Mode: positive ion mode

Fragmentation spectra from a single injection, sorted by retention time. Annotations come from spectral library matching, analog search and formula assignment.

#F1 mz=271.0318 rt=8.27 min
92.049 13 C6H6N+
108.044 36 C6H6NO+
116.028 4 C3H6N3S+
156.011 100 C6H6NO2S+
271.031 15 C9H11N4O2S2+ precursor
Interpretation: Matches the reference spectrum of sulfamethizole. Formula C9H10N4O2S2, ion [M+H]+, structure Cc1nnc(NS(=O)(=O)c2ccc(N)cc2)s1. Class: Benzenoids / Benzene and substituted derivatives.

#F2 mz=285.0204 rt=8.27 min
92.049 15 C6H6N+
108.044 36 C6H6NO+
110.060 5 C6H8NO+
130.017 6 C4H5ClN3+
156.011 100 C6H6NO2S+
285.020 17 C10H10ClN4O2S+ precursor
Interpretation: C10H9ClN4O2S, seen as [M+H]+. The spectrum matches Sulfachloropyridazine, Nc1ccc(S(=O)(=O)Nc2ccc(Cl)nn2)cc1 (MSI level 2). Compound class: Benzenoids > Benzene and substituted derivatives.

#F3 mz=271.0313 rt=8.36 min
92.049 15 C6H6N+
108.044 34 C6H6NO+
110.060 4 C6H8NO+
116.028 5 C3H6N3S+
156.011 100 C6H6NO2S+
271.031 14 C9H11N4O2S2+ precursor
Interpretation: [M+H]+, C9H10N4O2S2, N(c1nnc(C)s1)S(=O)(=O)c1ccc(N)cc1, sulfamethizole [level 2]. Class: Benzenoids > Benzene and substituted derivatives.

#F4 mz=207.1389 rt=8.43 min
99.044 30 C5H7O2+
109.065 4 C7H9O+
115.964 6
131.085 11 C10H11+
147.117 7 C11H15+
149.096 100 C10H13O+
165.114 11
189.127 6 C13H17O+
207.140 6 C13H19O2+ precursor
Interpretation: The ion is C13H19O2+. (p = 0.99)

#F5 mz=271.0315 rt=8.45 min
92.049 14 C6H6N+
108.044 35 C6H6NO+
110.060 4 C6H8NO+
116.028 4 C3H6N3S+
156.011 100 C6H6NO2S+
271.031 14 C9H11N4O2S2+ precursor
Interpretation: Level 2: sulfamethizole | C9H10N4O2S2 | [M+H]+ | O=S(=O)(Nc1nnc(C)s1)c1ccc(N)cc1. Compound class: Benzenoids / Benzene and substituted derivatives.

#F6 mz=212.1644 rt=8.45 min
79.054 12 C6H7+
81.070 44 C6H9+
83.086 16 C6H11+
85.028 4 C4H5O2+
86.060 8 C4H8NO+
88.953 17
89.060 3
91.054 9 C7H7+
93.070 37 C7H9+
95.049 3 C6H7O+
95.085 17 C7H11+
97.065 10 C6H9O+
106.963 3
107.086 25 C8H11+
109.101 15 C8H13+
111.080 8 C7H11O+
112.076 3 C6H10NO+
117.070 10 C9H9+
119.086 3 C9H11+
121.064 2
121.101 12 C9H13+
123.116 3 C9H15+
127.112 18 C8H15O+
131.085 9 C10H11+
133.101 13 C10H13+
135.080 11 C9H11O+
135.117 26 C10H15+
147.990 3
149.132 45 C11H17+
152.143 15 C10H18N+
159.117 23 C12H15+
177.128 17 C12H17O+
194.154 10 C12H20NO+
195.102 3
195.138 24 C12H19O2+
212.164 100 C12H22NO2+ precursor
Interpretation: The ion is C12H22NO2+. (p = 1.00)

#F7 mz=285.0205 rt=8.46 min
92.049 14 C6H6N+
108.044 35 C6H6NO+
110.060 5 C6H8NO+
130.017 6 C4H5ClN3+
156.011 100 C6H6NO2S+
240.232 27
285.020 15 C10H10ClN4O2S+ precursor
Interpretation: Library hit: Sulfachloropyridazine; C10H9ClN4O2S; [M+H]+; c1cc(N)ccc1S(=O)(=O)Nc1ccc(Cl)nn1. (Benzene and substituted derivatives)

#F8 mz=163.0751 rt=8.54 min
105.033 100 C7H5O+
116.966 9
139.982 22
140.030 7
163.075 27 C10H11O2+ precursor
Interpretation: The ion is C10H11O2+. (p = 0.94).
Structure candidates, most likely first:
3-hydroxypropyl benzoate, O=C(OCCCO)c1ccccc1 as [M+H-H2O]+, p=0.05
Benzoylacetone, CC(=O)CC(=O)c1ccccc1 as [M+H]+, p=0.05
Allyl benzoate, C=CCOC(=O)c1ccccc1 as [M+H]+, p=0.04
none of these, p=0.86

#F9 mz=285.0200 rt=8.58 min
92.049 15 C6H6N+
108.044 36 C6H6NO+
130.016 5 C4H5ClN3+
156.011 100 C6H6NO2S+
267.287 4
285.020 19 C10H10ClN4O2S+ precursor
Interpretation: [M+H]+ of Sulfachloropyridazine (C10H9ClN4O2S); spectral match. c1cc(NS(=O)(=O)c2ccc(N)cc2)nnc1Cl. Belongs to Benzenoids > Benzene and substituted derivatives.

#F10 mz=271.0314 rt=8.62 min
92.049 16 C6H6N+
108.044 35 C6H6NO+
116.028 5 C3H6N3S+
156.011 100 C6H6NO2S+
271.031 14 C9H11N4O2S2+ precursor
Interpretation: Putatively sulfamethizole (C9H10N4O2S2, [M+H]+): Cc1nnc(NS(=O)(=O)c2ccc(N)cc2)s1. (Benzenoids > Benzene and substituted derivatives)

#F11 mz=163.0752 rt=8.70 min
105.033 100 C7H5O+
116.966 10
139.982 20
140.030 5
163.075 25 C10H11O2+ precursor
Interpretation: The ion is C10H11O2+. (p = 1.00).
Structure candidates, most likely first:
Benzoylacetone, CC(=O)CC(=O)c1ccccc1 as [M+H]+, p=0.30
2-hydroxypropyl benzoate, CC(O)COC(=O)c1ccccc1 as [M+H-H2O]+, p=0.04
none of these, p=0.66

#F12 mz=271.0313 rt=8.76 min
92.049 14 C6H6N+
108.044 32 C6H6NO+
116.028 5 C3H6N3S+
156.011 100 C6H6NO2S+
212.237 7
271.032 15 C9H11N4O2S2+ precursor
Interpretation: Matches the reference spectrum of sulfamethizole. Formula C9H10N4O2S2, ion [M+H]+, structure Cc1nnc(NS(=O)(=O)c2ccc(N)cc2)s1. Class: Benzenoids / Benzene and substituted derivatives.

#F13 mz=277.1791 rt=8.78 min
81.070 8 C6H9+
91.054 4 C7H7+
93.070 13 C7H9+
95.085 8 C7H11+
105.070 17 C8H9+
109.065 4 C7H9O+
109.101 10 C8H13+
119.086 10 C9H11+
129.070 4 C10H9+
131.085 54 C10H11+
133.101 8 C10H13+
135.080 8 C9H11O+
143.086 14 C11H11+
145.101 36 C11H13+
149.096 7 C10H13O+
157.101 14 C12H13+
159.117 4 C12H15+
161.096 4 C11H13O+
171.117 13 C13H15+
173.096 37 C12H13O+
191.107 100 C12H15O2+
199.148 10 C15H19+
241.158 7 C17H21O+
259.169 17 C17H23O2+
277.177 24 C17H25O3+ precursor
Interpretation: The ion is C17H25O3+. (p = 0.99)

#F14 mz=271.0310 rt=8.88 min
92.049 14 C6H6N+
108.044 35 C6H6NO+
110.060 4 C6H8NO+
116.028 6 C3H6N3S+
156.011 100 C6H6NO2S+
271.032 17 C9H11N4O2S2+ precursor
Interpretation: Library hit: sulfamethizole; C9H10N4O2S2; [M+H]+; N(c1nnc(C)s1)S(=O)(=O)c1ccc(N)cc1. (Benzene and substituted derivatives)

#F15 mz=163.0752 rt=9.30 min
105.034 100 C7H5O+
163.075 27 C10H11O2+ precursor
Interpretation: The ion is C10H11O2+. (p = 1.00).
Structure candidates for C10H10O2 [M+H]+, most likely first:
Allyl benzoate, C=CCOC(=O)c1ccccc1, p=0.48
Benzoylacetone, CC(=O)CC(=O)c1ccccc1, p=0.17
none of these, p=0.35

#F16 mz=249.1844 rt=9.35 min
81.070 6 C6H9+
83.086 18 C6H11+
85.065 4 C5H9O+
93.070 24 C7H9+
95.086 7 C7H11+
107.086 7 C8H11+
109.101 4 C8H13+
111.080 15 C7H11O+
119.086 26 C9H11+
121.101 14 C9H13+
123.081 4 C8H11O+
129.091 20 C7H13O2+
131.085 6 C10H11+
133.101 28 C10H13+
135.117 4 C10H15+
145.101 5 C11H13+
147.117 12 C11H15+
149.097 7 C10H13O+
161.096 17 C11H13O+
165.091 4 C10H13O2+
171.117 6 C13H15+
173.133 15 C13H17+
175.112 13 C12H15O+
185.049 7
187.148 14 C14H19+
189.164 48 C14H21+
191.107 4 C12H15O2+
191.143 14 C13H19O+
203.058 7
203.180 13 C15H23+
207.139 13 C13H19O2+
207.175 7 C14H23O+
213.163 13 C16H21+
231.139 7
231.175 42 C16H23O+
249.185 100 C16H25O2+ precursor
Interpretation: The ion is C16H25O2+. (p = 1.00)

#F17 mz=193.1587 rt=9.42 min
81.070 10 C6H9+
91.054 9 C7H7+
93.070 77 C7H9+
95.085 11 C7H11+
105.070 11 C8H9+
107.085 55 C8H11+
109.065 4 C7H9O+
109.101 5 C8H13+
119.086 23 C9H11+
133.101 19 C10H13+
135.117 100 C10H15+
147.117 5 C11H15+
175.148 18 C13H19+
193.158 9 C13H21O+ precursor
Interpretation: The ion is C13H21O+. (p = 1.00)

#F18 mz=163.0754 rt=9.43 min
105.033 100 C7H5O+
116.966 5
117.070 13 C9H9+
139.982 11
145.065 24 C10H9O+
145.101 4
163.075 31 C10H11O2+ precursor
Interpretation: The ion is C10H11O2+. (p = 1.00)
